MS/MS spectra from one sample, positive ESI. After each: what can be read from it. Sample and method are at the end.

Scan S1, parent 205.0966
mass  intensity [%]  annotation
188.070  100  C11H10NO2+ (loss of NH3)
205.097  22  precursor
189.073  15
146.061  8  C9H8NO+ (loss of C2H5NO)
159.092  4
What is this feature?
The ion is C11H13N2O2+. Likely class: Indoles and derivatives. Confidence 1.00. Retention 1.4 min.

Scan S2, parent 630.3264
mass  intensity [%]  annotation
630.324  100  precursor
244.129  71
245.134  9
387.204  5
391.206  5
484.250  4
240.136  4
222.119  4  C6H16N5O4+
456.264  3
231.155  3  C8H19N6O2+
147.075  3  C5H11N2O3+
392.205  3
359.225  3
223.117  3
What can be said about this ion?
Likely formula C30H43N7O8 ([M+H]+, ion C30H44N7O8+). Likely class: Polypeptides. Confidence 0.93. Retention 2.4 min.
Ranked candidates for C30H43N7O8 [M+H]+: NCCCCC(NC(=O)C1CCC(=O)N1)C(=O)NC(Cc1ccccc1)C(=O)N1CCCC1C(=O)NC(CCC(N)=O)C(=O)O (in silico) (0.22) | other (0.78)

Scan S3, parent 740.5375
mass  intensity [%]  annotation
551.502  100  C35H67O4+ (loss of C3H12NO6P)
552.513  36
299.256  9  C18H35O3+
552.452  7
233.186  7
203.081  6  C9H16O3P+
737.500  5
193.080  5
371.191  5
703.378  5
195.010  5
413.264  5  C19H42O7P+
551.419  5
738.419  5
Identity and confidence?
[M+NH4]+ of PG 32:0, C38H75O10P (rule-based lipid annotation). Retention 8.4 min.

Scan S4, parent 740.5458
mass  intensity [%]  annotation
551.504  100  C35H67O4+ (loss of C3H12NO6P)
552.506  43
194.998  21
566.526  12
553.519  12  C35H69O4+ (loss of C3H10NO6P)
218.990  11
555.515  10
137.134  9
448.296  8
235.249  7
327.301  7  C24H39+
215.160  7
289.203  7
564.457  7
Identity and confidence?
phosphatidylglycerol (or its isomer BMP); PG 32:0; C38H75O10P; [M+NH4]+. Retention 8.6 min.

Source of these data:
Sample origin: Staphylococcus aureus
MS platform: maXis
Study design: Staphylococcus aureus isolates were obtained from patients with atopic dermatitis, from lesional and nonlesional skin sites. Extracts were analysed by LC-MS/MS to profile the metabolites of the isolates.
Clinical group: atopic dermatitis
Material: bacterial isolate extract
Extract: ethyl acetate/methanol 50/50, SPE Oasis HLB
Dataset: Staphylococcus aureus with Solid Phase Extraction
Tags: metabolomics, LC-MS
